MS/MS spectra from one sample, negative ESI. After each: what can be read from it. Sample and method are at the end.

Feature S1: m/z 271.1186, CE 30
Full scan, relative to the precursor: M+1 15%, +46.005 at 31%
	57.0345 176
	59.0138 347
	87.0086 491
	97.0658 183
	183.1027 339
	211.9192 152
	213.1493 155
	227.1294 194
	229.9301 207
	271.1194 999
The ion is C13H19O6-. Confidence 0.98. It comes off at 1674 s.
Fragment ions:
- 271.1194: C13H19O6- precursor
- 227.1294: C12H19O4- (loss of CO2)
- 183.1027: C10H15O3- (loss of C3H4O3)
- 97.0658: C6H9O-
- 87.0086: C3H3O3-
- 59.0138: C2H3O2-
- 57.0345: C3H5O-

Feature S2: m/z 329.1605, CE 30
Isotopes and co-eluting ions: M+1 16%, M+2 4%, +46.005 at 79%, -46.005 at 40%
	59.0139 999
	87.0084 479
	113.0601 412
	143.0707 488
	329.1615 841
The ion is C16H25O7-. Confidence 0.91. It comes off at 1674 s.
Fragment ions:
- 329.1615: C16H25O7- precursor
- 143.0707: C7H11O3-
- 113.0601: C6H9O2-
- 87.0084: C3H3O3-
- 59.0139: C2H3O2-

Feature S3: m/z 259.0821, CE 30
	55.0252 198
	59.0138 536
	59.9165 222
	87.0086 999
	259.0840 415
The ion is C11H15O7-. Confidence 0.92. It comes off at 1675 s.
Fragment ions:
- 259.0840: C11H15O7- precursor
- 87.0086: C3H3O3-
- 59.0138: C2H3O2-
Possible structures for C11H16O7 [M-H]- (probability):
- CC(=O)OC1C(C)OC(O)(C(C)=O)C1(O)C(C)=O: 0.17
- CC(=O)C1(O)OC(C)C(O)(C(C)=O)C1(O)C(C)=O: 0.11
- CCCCC(=O)OCC(O)C1OC(=O)C(O)=C1O: 0.06
- something else: 0.66

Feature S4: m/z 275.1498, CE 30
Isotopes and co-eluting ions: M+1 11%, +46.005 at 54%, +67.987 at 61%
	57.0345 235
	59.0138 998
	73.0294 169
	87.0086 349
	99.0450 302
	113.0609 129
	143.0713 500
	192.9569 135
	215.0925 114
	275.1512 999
The ion is C13H23O6-. Confidence 0.97. It comes off at 1675 s.
Fragment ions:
- 275.1512: C13H23O6- precursor
- 215.0925: C10H15O5- (loss of C3H8O)
- 143.0713: C7H11O3-
- 113.0609: C6H9O2-
- 99.0450: C5H7O2-
- 87.0086: C3H3O3-
- 73.0294: C3H5O2-
- 59.0138: C2H3O2-
- 57.0345: C3H5O-

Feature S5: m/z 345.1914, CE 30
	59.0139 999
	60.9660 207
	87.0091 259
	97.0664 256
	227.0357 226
The ion is C17H29O7-. Confidence 0.94. It comes off at 1675 s.
Fragment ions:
- 97.0664: C6H9O-
- 87.0091: C3H3O3-
- 59.0139: C2H3O2-

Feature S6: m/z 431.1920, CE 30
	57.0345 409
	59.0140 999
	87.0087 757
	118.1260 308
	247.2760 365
The ion is C20H31O10-. Confidence 0.92. It comes off at 1676 s.
Fragment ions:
- 87.0087: C3H3O3-
- 59.0140: C2H3O2-
- 57.0345: C3H5O-

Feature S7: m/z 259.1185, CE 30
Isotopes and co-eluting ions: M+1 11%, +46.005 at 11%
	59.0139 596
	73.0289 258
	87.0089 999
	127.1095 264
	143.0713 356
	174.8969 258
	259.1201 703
The ion is C12H19O6-. Confidence 1.00. It comes off at 1676 s.
Fragment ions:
- 259.1201: C12H19O6- precursor
- 143.0713: C7H11O3-
- 87.0089: C3H3O3-
- 73.0289: C3H5O2-
- 59.0139: C2H3O2-

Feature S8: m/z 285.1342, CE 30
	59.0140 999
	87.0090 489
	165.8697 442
The ion is C14H21O6-. Confidence 0.98. It comes off at 1676 s.
Fragment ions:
- 87.0090: C3H3O3-
- 59.0140: C2H3O2-

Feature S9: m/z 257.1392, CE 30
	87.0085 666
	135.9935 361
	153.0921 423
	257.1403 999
The ion is C13H21O5-. Confidence 0.93. It comes off at 1677 s.
Fragment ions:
- 257.1403: C13H21O5- precursor
- 153.0921: C9H13O2-
- 87.0085: C3H3O3-

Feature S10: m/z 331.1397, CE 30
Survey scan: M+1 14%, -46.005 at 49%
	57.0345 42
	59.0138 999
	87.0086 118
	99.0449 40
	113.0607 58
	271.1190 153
The ion is C15H23O8-. Confidence 1.00. It comes off at 1677 s.
Fragment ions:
- 271.1190: C13H19O6- (loss of C2H4O2)
- 113.0607: C6H9O2-
- 99.0449: C5H7O2-
- 87.0086: C3H3O3-
- 59.0138: C2H3O2-
- 57.0345: C3H5O-

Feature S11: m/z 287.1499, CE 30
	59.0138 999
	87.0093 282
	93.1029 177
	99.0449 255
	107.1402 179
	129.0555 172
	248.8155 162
The ion is C14H23O6-. Confidence 0.99. It comes off at 1677 s.
Fragment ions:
- 129.0555: C6H9O3-
- 99.0449: C5H7O2-
- 87.0093: C3H3O3-
- 59.0138: C2H3O2-

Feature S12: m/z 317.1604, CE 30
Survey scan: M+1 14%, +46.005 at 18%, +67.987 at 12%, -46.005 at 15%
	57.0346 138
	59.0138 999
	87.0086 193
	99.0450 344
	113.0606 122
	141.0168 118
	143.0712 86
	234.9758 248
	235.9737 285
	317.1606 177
Ion formula probably C15H25O7-. Confidence 0.84. It comes off at 1678 s.
Fragment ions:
- 317.1606: C15H25O7- precursor
- 143.0712: C7H11O3-
- 113.0606: C6H9O2-
- 99.0450: C5H7O2-
- 87.0086: C3H3O3-
- 59.0138: C2H3O2-
- 57.0346: C3H5O-

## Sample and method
MS platform: Thermo Orbitrap ID-X Tribrid
Run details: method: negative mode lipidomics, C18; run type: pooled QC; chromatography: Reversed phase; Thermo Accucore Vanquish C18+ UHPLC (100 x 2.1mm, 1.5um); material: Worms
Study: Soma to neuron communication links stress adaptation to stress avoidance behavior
